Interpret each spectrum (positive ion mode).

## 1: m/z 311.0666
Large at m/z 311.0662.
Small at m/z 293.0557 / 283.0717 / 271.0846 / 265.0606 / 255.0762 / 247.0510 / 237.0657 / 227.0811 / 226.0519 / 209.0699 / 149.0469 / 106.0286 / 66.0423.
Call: C16H11N2O5+; most likely C16H10N2O5 as [M+H]+. No structure assigned. Eluted at 2.5 min.
Peak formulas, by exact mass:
311.0662: C16H11N2O5+ (precursor)
293.0557: C16H9N2O4+ (H2O lost)
283.0717: C15H11N2O4+ (CO lost)
265.0606: C15H9N2O3+ (CH2O2 lost)
255.0762: C14H11N2O3+ (C2O2 lost)
237.0657: C14H9N2O2+ (C2H2O3 lost)
227.0811: C13H11N2O2+ (C3O3 lost)
209.0699: C13H9N2O+ (C3H2O4 lost)
149.0469: C8H7NO2+•
106.0286: C6H4NO+

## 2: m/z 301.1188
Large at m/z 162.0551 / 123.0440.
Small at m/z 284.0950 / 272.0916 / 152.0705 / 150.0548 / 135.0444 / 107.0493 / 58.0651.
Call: C16H17N2O4+; most likely C16H16N2O4 as [M+H]+. No structure assigned. Eluted at 1.3 min.
Peak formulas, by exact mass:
272.0916: C15H14NO4+ (CH3N lost)
162.0551: C9H8NO2+ (C7H9NO2 lost)
152.0705: C8H10NO2+ (C8H7NO2 lost)
150.0548: C8H8NO2+ (C8H9NO2 lost)
135.0444: C8H7O2+ (C8H10N2O2 lost)
123.0440: C7H7O2+ (C9H10N2O2 lost)
107.0493: C7H7O+ (C9H10N2O3 lost)
58.0651: C3H8N+

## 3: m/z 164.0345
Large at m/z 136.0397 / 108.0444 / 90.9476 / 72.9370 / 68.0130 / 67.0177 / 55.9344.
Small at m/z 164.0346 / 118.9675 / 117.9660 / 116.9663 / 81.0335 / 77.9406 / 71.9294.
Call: Ion formula C8H6NO3+; adduct and structure open. Eluted at 1.7 min.
Peak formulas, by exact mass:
164.0346: C8H6NO3+ (precursor)
136.0397: C7H6NO2+ (CO lost)
108.0444: C6H6NO+ (C2O2 lost)
81.0335: C5H5O+ (C3HNO2 lost)
68.0130: C3H2NO+ (C5H4O2 lost)
67.0177: C4H3O+ (C4H3NO2 lost)

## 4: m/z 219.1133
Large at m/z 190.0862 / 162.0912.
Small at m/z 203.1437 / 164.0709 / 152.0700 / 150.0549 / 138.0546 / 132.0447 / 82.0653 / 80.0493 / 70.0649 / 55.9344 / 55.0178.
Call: C12H15N2O2+; most likely C12H14N2O2 as [M+H]+. No structure assigned. Eluted at 1.3 min.
Peak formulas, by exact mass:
190.0862: C11H12NO2+ (CH3N lost)
164.0709: C9H10NO2+ (C3H5N lost)
162.0912: C10H12NO+ (C2H3NO lost)
152.0700: C8H10NO2+ (C4H5N lost)
150.0549: C8H8NO2+ (C4H7N lost)
138.0546: C7H8NO2+ (C5H7N lost)
132.0447: C8H6NO+ (C4H9NO lost)
82.0653: C5H8N+ (C7H7NO2 lost)
80.0493: C5H6N+ (C7H9NO2 lost)
70.0649: C4H8N+ (C8H7NO2 lost)
55.0178: C3H3O+ (C9H12N2O lost)

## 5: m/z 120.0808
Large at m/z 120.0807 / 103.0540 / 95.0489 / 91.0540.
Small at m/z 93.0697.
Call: Ion formula C8H10N+; adduct and structure open. Eluted at 1.9 min.
Peak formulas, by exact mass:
120.0807: C8H10N+ (precursor)
103.0540: C8H7+ (NH3 lost)
93.0697: C7H9+ (HCN lost)
91.0540: C7H7+ (CH3N lost)

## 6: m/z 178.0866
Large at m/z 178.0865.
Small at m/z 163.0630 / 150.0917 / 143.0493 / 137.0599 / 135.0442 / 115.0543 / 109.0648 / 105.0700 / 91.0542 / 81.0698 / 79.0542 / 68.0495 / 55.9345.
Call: Ion formula C10H12NO2+; adduct and structure open. Eluted at 1.4 min.
Peak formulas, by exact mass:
178.0865: C10H12NO2+ (precursor)
163.0630: C9H9NO2+•
150.0917: C9H12NO+ (CO lost)
143.0493: C10H7O+ (H2O + NH3 lost)
137.0599: C8H9O2+ (C2H3N lost)
135.0442: C8H7O2+ (C2H5N lost)
115.0543: C9H7+ (CH5NO2 lost)
109.0648: C7H9O+ (C3H3NO lost)
105.0700: C8H9+ (C2H3NO2 lost)
91.0542: C7H7+ (C3H5NO2 lost)
81.0698: C6H9+ (C4H3NO2 lost)
79.0542: C6H7+ (C4H5NO2 lost)
68.0495: C4H6N+ (C6H6O2 lost)

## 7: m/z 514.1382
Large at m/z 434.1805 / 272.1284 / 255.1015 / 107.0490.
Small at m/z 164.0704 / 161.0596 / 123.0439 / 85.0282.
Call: C22H28NO11S+; most likely C22H27NO11S as [M+H]+. No structure assigned. Eluted at 2.3 min.
Peak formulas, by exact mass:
434.1805: C22H28NO8+ (SO3 lost)
272.1284: C16H18NO3+
255.1015: C16H15O3+
164.0704: C9H10NO2+
161.0596: C10H9O2+
123.0439: C7H7O2+
107.0490: C7H7O+
85.0282: C4H5O2+

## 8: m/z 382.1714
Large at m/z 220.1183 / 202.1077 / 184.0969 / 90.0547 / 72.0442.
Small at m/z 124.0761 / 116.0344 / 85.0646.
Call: Ion formula C15H28NO10+; adduct and structure open. Likely class: Fatty Acyls. Eluted at 2.3 min.
Peak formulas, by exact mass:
220.1183: C9H18NO5+ (C6H10O5 lost)
202.1077: C9H16NO4+ (C6H12O6 lost)
184.0969: C9H14NO3+ (C6H14O7 lost)
124.0761: C7H10NO+
116.0344: C4H6NO3+
90.0547: C3H8NO2+
85.0646: C5H9O+
72.0442: C3H6NO+

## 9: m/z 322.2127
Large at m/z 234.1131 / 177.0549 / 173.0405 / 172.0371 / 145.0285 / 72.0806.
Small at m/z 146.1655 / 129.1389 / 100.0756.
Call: C17H28N3O3+; most likely C17H27N3O3 as [M+H]+. No structure assigned. Eluted at 1.4 min.
Structure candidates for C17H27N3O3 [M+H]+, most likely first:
COc1cc(C=CC(=O)NCCCNCCCCN)ccc1O (in silico) (0.18)
COc1cc(C=CC(=O)NCCCCNCCCN)ccc1O (0.16)
none of these (0.66)
Peak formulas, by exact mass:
234.1131: C13H16NO3+ (C4H12N2 lost)
177.0549: C10H9O3+ (C7H19N3 lost)
146.1655: C7H20N3+ (C10H8O3 lost)
145.0285: C9H5O2+ (C8H23N3O lost)
129.1389: C7H17N2+ (C10H11NO3 lost)
100.0756: C5H10NO+
72.0806: C4H10N+

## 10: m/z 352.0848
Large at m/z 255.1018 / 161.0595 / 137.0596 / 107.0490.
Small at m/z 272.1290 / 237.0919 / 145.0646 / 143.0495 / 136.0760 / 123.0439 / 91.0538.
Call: Ion formula C16H18NO6S+; adduct and structure open. Eluted at 2.7 min.
Peak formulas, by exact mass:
255.1018: C16H15O3+ (H3NO3S lost)
161.0595: C10H9O2+ (C6H9NO4S lost)
145.0646: C10H9O+
143.0495: C10H7O+
137.0596: C8H9O2+
136.0760: C8H10NO+
123.0439: C7H7O2+
107.0490: C7H7O+
91.0538: C7H7+

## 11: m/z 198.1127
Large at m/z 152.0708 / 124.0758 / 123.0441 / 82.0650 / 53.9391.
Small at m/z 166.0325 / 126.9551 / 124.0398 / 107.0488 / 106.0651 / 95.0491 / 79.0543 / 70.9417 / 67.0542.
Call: C10H16NO3+; most likely C10H15NO3 as [M+H]+. No structure assigned. Eluted at 1.3 min.
Peak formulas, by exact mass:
152.0708: C8H10NO2+ (C2H6O lost)
124.0758: C7H10NO+ (C3H6O2 lost)
124.0398: C6H6NO2+ (C4H10O lost)
123.0441: C7H7O2+ (C3H9NO lost)
107.0488: C7H7O+ (C3H9NO2 lost)
106.0651: C7H8N+ (C3H8O3 lost)
95.0491: C6H7O+ (C4H9NO2 lost)
82.0650: C5H8N+ (C5H8O3 lost)
79.0543: C6H7+ (C4H9NO3 lost)
67.0542: C5H7+ (C5H9NO3 lost)

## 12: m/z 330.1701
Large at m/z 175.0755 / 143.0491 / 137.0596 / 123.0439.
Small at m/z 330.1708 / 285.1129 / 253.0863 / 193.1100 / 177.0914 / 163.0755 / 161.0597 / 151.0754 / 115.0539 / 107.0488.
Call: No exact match. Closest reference: O-methylarmepavine, COc1ccc(CC2c3cc(OC)c(OC)cc3CCN2C)cc1 ([M+H]+ 328.1907), shifted by +1.9793 (+O -CH2). Formula C19H23NO4, [M+H]+. The link is tentative. Eluted at 2.7 min.
Peak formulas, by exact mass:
330.1708: C19H24NO4+ (precursor)
285.1129: C17H17O4+ (C2H7N lost)
253.0863: C16H13O3+ (C3H11NO lost)
177.0914: C11H13O2+ (C8H11NO2 lost)
175.0755: C11H11O2+ (C8H13NO2 lost)
163.0755: C10H11O2+ (C9H13NO2 lost)
161.0597: C10H9O2+ (C9H15NO2 lost)
151.0754: C9H11O2+ (C10H13NO2 lost)
143.0491: C10H7O+ (C9H17NO3 lost)
137.0596: C8H9O2+ (C11H15NO2 lost)
123.0439: C7H7O2+
115.0539: C9H7+

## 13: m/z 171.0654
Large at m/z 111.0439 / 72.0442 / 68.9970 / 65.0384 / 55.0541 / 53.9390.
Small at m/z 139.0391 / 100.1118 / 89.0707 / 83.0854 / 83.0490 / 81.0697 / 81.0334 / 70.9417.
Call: C8H11O4+; most likely C8H10O4 as [M+H]+. No structure assigned. Eluted at 2.2 min.
Peak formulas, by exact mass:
139.0391: C7H7O3+ (CH4O lost)
111.0439: C6H7O2+ (C2H4O2 lost)
83.0854: C6H11+ (C2O4 lost)
83.0490: C5H7O+ (C3H4O3 lost)
81.0697: C6H9+ (C2H2O4 lost)
81.0334: C5H5O+ (C3H6O3 lost)
68.9970: C3HO2+ (C5H10O2 lost)
65.0384: C5H5+ (C3H6O4 lost)
55.0541: C4H7+ (C4H4O4 lost)

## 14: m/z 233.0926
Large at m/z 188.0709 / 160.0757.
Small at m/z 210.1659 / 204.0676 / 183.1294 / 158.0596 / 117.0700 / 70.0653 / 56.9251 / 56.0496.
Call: C12H13N2O3+; most likely C12H12N2O3 as [M+H]+. No structure assigned. Eluted at 2.0 min.
Structure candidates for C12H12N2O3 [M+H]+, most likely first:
Phenobarbital, CCC1(c2ccccc2)C(=O)N=C(O)NC1=O (0.12)
none of these (0.88)
Peak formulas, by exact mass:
188.0709: C11H10NO2+ (CH3NO lost)
160.0757: C10H10NO+ (C2H3NO2 lost)
158.0596: C10H8NO+ (C2H5NO2 lost)
117.0700: C9H9+ (C3H4N2O3 lost)
70.0653: C4H8N+ (C8H5NO3 lost)
56.0496: C3H6N+ (C9H7NO3 lost)

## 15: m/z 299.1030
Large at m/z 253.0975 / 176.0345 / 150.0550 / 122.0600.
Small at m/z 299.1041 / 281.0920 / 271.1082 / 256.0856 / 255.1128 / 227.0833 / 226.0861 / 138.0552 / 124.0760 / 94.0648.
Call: C16H15N2O4+; most likely C16H14N2O4 as [M+H]+. No structure assigned. Eluted at 2.6 min.
Peak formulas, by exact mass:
299.1041: C16H15N2O4+ (precursor)
281.0920: C16H13N2O3+ (H2O lost)
271.1082: C15H15N2O3+ (CO lost)
255.1128: C15H15N2O2+ (CO2 lost)
253.0975: C15H13N2O2+ (CH2O2 lost)
226.0861: C14H12NO2+ (C2H3NO2 lost)
176.0345: C9H6NO3+ (C7H9NO lost)
150.0550: C8H8NO2+ (C8H7NO2 lost)
138.0552: C7H8NO2+ (C9H7NO2 lost)
124.0760: C7H10NO+ (C9H5NO3 lost)
122.0600: C7H8NO+ (C9H7NO3 lost)
94.0648: C6H8N+

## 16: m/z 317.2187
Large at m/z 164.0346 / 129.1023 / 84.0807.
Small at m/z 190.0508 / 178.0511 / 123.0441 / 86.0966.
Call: C14H29N4O4+; most likely C14H28N4O4 as [M+H]+. No structure assigned. Eluted at 1.3 min.
Peak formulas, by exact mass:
164.0346: C8H6NO3+ (C6H23N3O lost)
129.1023: C6H13N2O+ (C8H16N2O3 lost)
123.0441: C7H7O2+ (C7H22N4O2 lost)
86.0966: C5H12N+
84.0807: C5H10N+

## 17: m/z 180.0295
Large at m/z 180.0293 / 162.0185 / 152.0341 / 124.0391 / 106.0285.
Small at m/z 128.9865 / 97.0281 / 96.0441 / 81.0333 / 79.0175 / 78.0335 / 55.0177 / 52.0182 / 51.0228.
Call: C8H6NO4+; most likely C8H5NO4 as [M+H]+. No structure assigned. Eluted at 2.3 min.
Structure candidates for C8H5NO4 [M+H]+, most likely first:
4,5-dihydroxy-1H-indole-2,3-dione, O=C1Nc2ccc(O)c(O)c2C1=O (0.07)
5,7-dihydroxy-1H-indole-2,3-dione, O=C1Nc2c(O)cc(O)cc2C1=O (0.04)
none of these (0.89)
Peak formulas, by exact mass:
180.0293: C8H6NO4+ (precursor)
152.0341: C7H6NO3+ (CO lost)
124.0391: C6H6NO2+ (C2O2 lost)
106.0285: C6H4NO+ (C2H2O3 lost)
97.0281: C5H5O2+ (C3HNO2 lost)
96.0441: C5H6NO+ (C3O3 lost)
81.0333: C5H5O+ (C3HNO3 lost)
79.0175: C5H3O+ (C3H3NO3 lost)
78.0335: C5H4N+ (C3H2O4 lost)
55.0177: C3H3O+ (C5H3NO3 lost)
52.0182: C3H2N+ (C5H4O4 lost)
51.0228: C4H3+ (C4H3NO4 lost)

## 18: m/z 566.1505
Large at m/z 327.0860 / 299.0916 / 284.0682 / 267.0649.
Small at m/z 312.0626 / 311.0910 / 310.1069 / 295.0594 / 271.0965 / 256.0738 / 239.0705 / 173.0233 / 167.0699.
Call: The ion is best explained as C25H28NO14+. Eluted at 2.0 min.
Peak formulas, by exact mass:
327.0860: C18H15O6+
311.0910: C18H15O5+
310.1069: C18H16NO4+
299.0916: C17H15O5+
295.0594: C17H11O5+
284.0682: C16H12O5+•
271.0965: C16H15O4+
267.0649: C16H11O4+
239.0705: C15H11O3+
167.0699: C9H11O3+

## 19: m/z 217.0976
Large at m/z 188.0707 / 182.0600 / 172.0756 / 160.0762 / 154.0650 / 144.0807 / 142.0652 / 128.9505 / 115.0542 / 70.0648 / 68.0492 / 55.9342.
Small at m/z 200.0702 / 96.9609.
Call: C12H13N2O2+; most likely C12H12N2O2 as [M+H]+. No structure assigned. Eluted at 2.0 min.
Peak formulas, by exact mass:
200.0702: C12H10NO2+ (NH3 lost)
188.0707: C11H10NO2+ (CH3N lost)
182.0600: C12H8NO+ (H2O + NH3 lost)
172.0756: C11H10NO+ (CH3NO lost)
160.0762: C10H10NO+ (C2H3NO lost)
154.0650: C11H8N+ (CH5NO2 lost)
144.0807: C10H10N+ (C2H3NO2 lost)
142.0652: C10H8N+ (C2H5NO2 lost)
115.0542: C9H7+ (C3H6N2O2 lost)
70.0648: C4H8N+ (C8H5NO2 lost)
68.0492: C4H6N+ (C8H7NO2 lost)

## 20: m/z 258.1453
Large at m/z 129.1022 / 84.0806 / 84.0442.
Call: Ion formula C11H20N3O4+; adduct and structure open. Likely class: Carboxylic acids and derivatives. Eluted at 1.3 min.
Peak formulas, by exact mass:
129.1022: C6H13N2O+ (C5H7NO3 lost)
84.0806: C5H10N+ (C6H10N2O4 lost)
84.0442: C4H6NO+ (C7H14N2O3 lost)

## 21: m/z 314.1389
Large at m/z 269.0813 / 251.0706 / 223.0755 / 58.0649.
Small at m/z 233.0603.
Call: C18H20NO4+; most likely C18H20NO4 as [M]+. No structure assigned. Eluted at 2.2 min.
Structure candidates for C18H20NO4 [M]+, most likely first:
C[N+]1(C)CCc2cc(O)c(O)c3c2C1Cc1ccc(O)c(O)c1-3 (in silico) (0.17)
none of these (0.83)
Peak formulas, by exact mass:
269.0813: C16H13O4+ (C2H7N lost)
251.0706: C16H11O3+ (C2H9NO lost)
233.0603: C16H9O2+ (C2H11NO2 lost)
223.0755: C15H11O2+ (C3H9NO2 lost)
58.0649: C3H8N+

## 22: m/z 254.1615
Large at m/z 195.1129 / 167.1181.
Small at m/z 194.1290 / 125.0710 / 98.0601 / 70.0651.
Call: C11H20N5O2+; most likely C11H19N5O2 as [M+H]+. No structure assigned. Likely class: Carboxylic acids and derivatives. Eluted at 1.3 min.
Structure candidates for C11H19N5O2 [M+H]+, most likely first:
Verpacamide A, NC(N)=NCCCC1NC(=O)C2CCCN2C1=O (0.51)
none of these (0.49)
Peak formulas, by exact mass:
195.1129: C10H15N2O2+ (CH5N3 lost)
194.1290: C10H16N3O+ (CH4N2O lost)
167.1181: C9H15N2O+ (C2H5N3O lost)
125.0710: C6H9N2O+ (C5H11N3O lost)
98.0601: C5H8NO+ (C6H12N4O lost)
70.0651: C4H8N+ (C7H12N4O2 lost)

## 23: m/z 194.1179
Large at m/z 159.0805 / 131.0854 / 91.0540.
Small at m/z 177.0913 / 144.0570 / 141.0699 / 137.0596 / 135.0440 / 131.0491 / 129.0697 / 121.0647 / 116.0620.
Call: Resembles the [M+H]+ spectrum of Salsolinol (CC1NCCc2cc(O)c(O)cc21, m/z 180.1019); the precursor differs by +CH2. Formula C11H15NO2, [M+H]+. Probably one more CH2 (methylated form or homolog); the site is not known. The scaffold is a hypothesis. Eluted at 1.4 min.
Peak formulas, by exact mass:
177.0913: C11H13O2+ (NH3 lost)
159.0805: C11H11O+ (H2O + NH3 lost)
141.0699: C11H9+ (2 H2O + NH3 lost)
137.0596: C8H9O2+ (C3H7N lost)
135.0440: C8H7O2+ (C3H9N lost)
131.0854: C10H11+ (CH5NO2 lost)
129.0697: C10H9+ (CH7NO2 lost)
121.0647: C8H9O+ (C3H7NO lost)
91.0540: C7H7+ (C4H9NO2 lost)

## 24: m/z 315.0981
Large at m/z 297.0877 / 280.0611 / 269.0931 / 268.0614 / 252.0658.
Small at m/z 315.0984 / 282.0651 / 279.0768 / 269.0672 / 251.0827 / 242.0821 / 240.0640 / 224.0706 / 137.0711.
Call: C16H15N2O5+; most likely C16H14N2O5 as [M+H]+. No structure assigned. Eluted at 1.3 min.
Peak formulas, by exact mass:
315.0984: C16H15N2O5+ (precursor)
297.0877: C16H13N2O4+ (H2O lost)
280.0611: C16H10NO4+ (H2O + NH3 lost)
279.0768: C16H11N2O3+ (2 H2O lost)
252.0658: C15H10NO3+ (CH5NO2 lost)
224.0706: C14H10NO2+ (C2H5NO3 lost)
137.0711: C7H9N2O+ (C9H6O4 lost)

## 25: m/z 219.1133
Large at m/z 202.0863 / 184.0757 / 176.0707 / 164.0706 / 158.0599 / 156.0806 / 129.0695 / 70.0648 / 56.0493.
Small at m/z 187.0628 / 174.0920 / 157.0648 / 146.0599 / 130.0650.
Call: Ion C12H15N2O2+; neutral C12H14N2O2, RDBE 7; structure open. Eluted at 2.0 min.
Peak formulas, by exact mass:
202.0863: C12H12NO2+ (NH3 lost)
187.0628: C11H9NO2+•
184.0757: C12H10NO+ (H2O + NH3 lost)
176.0707: C10H10NO2+ (C2H5N lost)
174.0920: C11H12NO+ (CH3NO lost)
164.0706: C9H10NO2+ (C3H5N lost)
158.0599: C10H8NO+ (C2H7NO lost)
157.0648: C11H9O+ (CH6N2O lost)
156.0806: C11H10N+ (CH5NO2 lost)
146.0599: C9H8NO+ (C3H7NO lost)
130.0650: C9H8N+ (C3H7NO2 lost)
129.0695: C10H9+ (C2H6N2O2 lost)
70.0648: C4H8N+ (C8H7NO2 lost)
56.0493: C3H6N+ (C9H9NO2 lost)

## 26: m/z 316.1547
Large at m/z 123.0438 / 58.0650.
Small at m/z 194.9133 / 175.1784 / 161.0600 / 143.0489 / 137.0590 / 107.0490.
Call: Ion formula C18H22NO4+; adduct and structure open. Eluted at 2.0 min.
Structure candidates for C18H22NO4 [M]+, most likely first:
C[N+]1(C)CCc2cc(O)c(O)cc2C1Cc1ccc(O)c(O)c1 (0.12)
none of these (0.88)
Peak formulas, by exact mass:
161.0600: C10H9O2+ (C8H13NO2 lost)
143.0489: C10H7O+ (C8H15NO3 lost)
137.0590: C8H9O2+ (C10H13NO2 lost)
123.0438: C7H7O2+ (C11H15NO2 lost)
107.0490: C7H7O+
58.0650: C3H8N+

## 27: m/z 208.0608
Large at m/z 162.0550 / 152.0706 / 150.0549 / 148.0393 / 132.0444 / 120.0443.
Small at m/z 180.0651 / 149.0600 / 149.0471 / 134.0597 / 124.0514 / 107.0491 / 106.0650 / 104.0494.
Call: Ion formula C10H10NO4+; adduct and structure open. Eluted at 2.2 min.
Peak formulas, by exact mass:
180.0651: C9H10NO3+ (CO lost)
162.0550: C9H8NO2+ (CH2O2 lost)
152.0706: C8H10NO2+ (C2O2 lost)
150.0549: C8H8NO2+ (C2H2O2 lost)
149.0600: C9H9O2+ (CHNO2 lost)
149.0471: C8H7NO2+•
148.0393: C8H6NO2+ (C2H4O2 lost)
134.0597: C8H8NO+ (C2H2O3 lost)
132.0444: C8H6NO+ (C2H4O3 lost)
120.0443: C7H6NO+ (C3H4O3 lost)
107.0491: C7H7O+ (C3H3NO3 lost)
106.0650: C7H8N+ (C3H2O4 lost)
104.0494: C7H6N+ (C3H4O4 lost)

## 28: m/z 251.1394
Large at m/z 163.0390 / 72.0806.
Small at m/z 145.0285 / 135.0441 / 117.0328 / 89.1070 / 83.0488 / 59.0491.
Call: Formula C13H18N2O3, ion [M+H]+. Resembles Caffeoyl putrescin (NCCCCNC(=O)C=Cc1ccc(O)c(O)c1) but not peak for peak; possibly an isomer. Compound class: Phenylpropanoids and polyketides > Cinnamic acids and derivatives. Eluted at 2.3 min.
Peak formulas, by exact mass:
163.0390: C9H7O3+ (C4H12N2 lost)
135.0441: C8H7O2+ (C5H12N2O lost)
117.0328: C8H5O+ (C5H14N2O2 lost)
89.1070: C4H13N2+ (C9H6O3 lost)
72.0806: C4H10N+ (C9H9NO3 lost)

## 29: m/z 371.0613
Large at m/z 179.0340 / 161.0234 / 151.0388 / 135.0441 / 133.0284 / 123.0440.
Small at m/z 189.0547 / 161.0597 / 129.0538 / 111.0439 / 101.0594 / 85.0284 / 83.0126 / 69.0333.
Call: Ion formula C15H15O11+; adduct and structure open. Eluted at 1.5 min.
Peak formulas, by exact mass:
189.0547: C11H9O3+ (C4H6O8 lost)
179.0340: C9H7O4+ (C6H8O7 lost)
161.0597: C10H9O2+
161.0234: C9H5O3+
151.0388: C8H7O3+
135.0441: C8H7O2+
133.0284: C8H5O2+
129.0538: C6H9O3+
123.0440: C7H7O2+
111.0439: C6H7O2+
101.0594: C5H9O2+
85.0284: C4H5O2+
83.0126: C4H3O2+
69.0333: C4H5O+

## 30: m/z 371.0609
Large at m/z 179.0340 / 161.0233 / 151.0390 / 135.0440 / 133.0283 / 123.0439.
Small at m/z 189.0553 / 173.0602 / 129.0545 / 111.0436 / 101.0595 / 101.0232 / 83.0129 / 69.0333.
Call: C15H15O11+; most likely C15H14O11 as [M+H]+. No structure assigned. Eluted at 2.5 min.
Peak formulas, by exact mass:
189.0553: C11H9O3+ (C4H6O8 lost)
179.0340: C9H7O4+ (C6H8O7 lost)
173.0602: C11H9O2+ (C4H6O9 lost)
161.0233: C9H5O3+
151.0390: C8H7O3+
135.0440: C8H7O2+
133.0283: C8H5O2+
129.0545: C6H9O3+
123.0439: C7H7O2+
111.0436: C6H7O2+
101.0595: C5H9O2+
101.0232: C4H5O3+
83.0129: C4H3O2+
69.0333: C4H5O+

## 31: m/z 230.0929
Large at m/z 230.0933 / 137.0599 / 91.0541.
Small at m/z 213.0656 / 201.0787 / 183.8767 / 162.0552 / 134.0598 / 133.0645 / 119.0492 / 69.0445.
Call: Formula C12H11N3O2 ([M+H]+), rings plus double bonds: 9. No structure assigned. Eluted at 2.0 min.
Peak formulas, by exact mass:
230.0933: C12H12N3O2+ (precursor)
213.0656: C12H9N2O2+ (NH3 lost)
162.0552: C9H8NO2+ (C3H4N2 lost)
137.0599: C8H9O2+ (C4H3N3 lost)
134.0598: C8H8NO+ (C4H4N2O lost)
133.0645: C9H9O+ (C3H3N3O lost)
119.0492: C8H7O+ (C4H5N3O lost)
91.0541: C7H7+ (C5H5N3O2 lost)
69.0445: C3H5N2+ (C9H7NO2 lost)

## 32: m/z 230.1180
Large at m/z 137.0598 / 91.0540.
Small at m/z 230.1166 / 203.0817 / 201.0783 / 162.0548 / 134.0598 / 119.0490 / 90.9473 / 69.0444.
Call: Best ion formula, uncertain: C14H16NO2+. Eluted at 2.0 min.
Structure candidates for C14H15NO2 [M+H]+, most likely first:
4-(2-anilinoethyl)benzene-1,2-diol, Oc1ccc(CCNc2ccccc2)cc1O (0.26)
4-[2-[bis(prop-2-ynyl)amino]ethyl]benzene-1,2-diol, C#CCN(CC#C)CCc1ccc(O)c(O)c1 (0.04)
none of these (0.70)
Peak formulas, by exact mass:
230.1166: C14H16NO2+ (precursor)
162.0548: C9H8NO2+ (C5H8 lost)
137.0598: C8H9O2+ (C6H7N lost)
134.0598: C8H8NO+ (C6H8O lost)
119.0490: C8H7O+ (C6H9NO lost)
91.0540: C7H7+ (C7H9NO2 lost)

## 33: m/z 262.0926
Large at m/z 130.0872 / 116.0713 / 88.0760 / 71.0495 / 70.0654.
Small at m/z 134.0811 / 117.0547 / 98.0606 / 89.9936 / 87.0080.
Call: C10H16NO7+; most likely C10H15NO7 as [M+H]+. No structure assigned. Likely class: Carboxylic acids and derivatives. Eluted at 1.8 min.
Peak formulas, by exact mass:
134.0811: C5H12NO3+ (C5H4O4 lost)
117.0547: C5H9O3+ (C5H7NO4 lost)
116.0713: C5H10NO2+ (C5H6O5 lost)
98.0606: C5H8NO+ (C5H8O6 lost)
88.0760: C4H10NO+ (C6H6O6 lost)
87.0080: C3H3O3+ (C7H13NO4 lost)
71.0495: C4H7O+ (C6H9NO6 lost)
70.0654: C4H8N+ (C6H8O7 lost)

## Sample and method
Species: Piper
Instrument: Orbitrap ID-X
Preparation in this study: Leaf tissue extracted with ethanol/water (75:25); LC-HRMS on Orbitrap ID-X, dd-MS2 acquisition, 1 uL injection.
Material: leaf
Method: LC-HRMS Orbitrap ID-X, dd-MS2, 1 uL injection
Extract: ethanol/water 75:25
Project: Piper Plants LC-HRMS Screening
Keywords: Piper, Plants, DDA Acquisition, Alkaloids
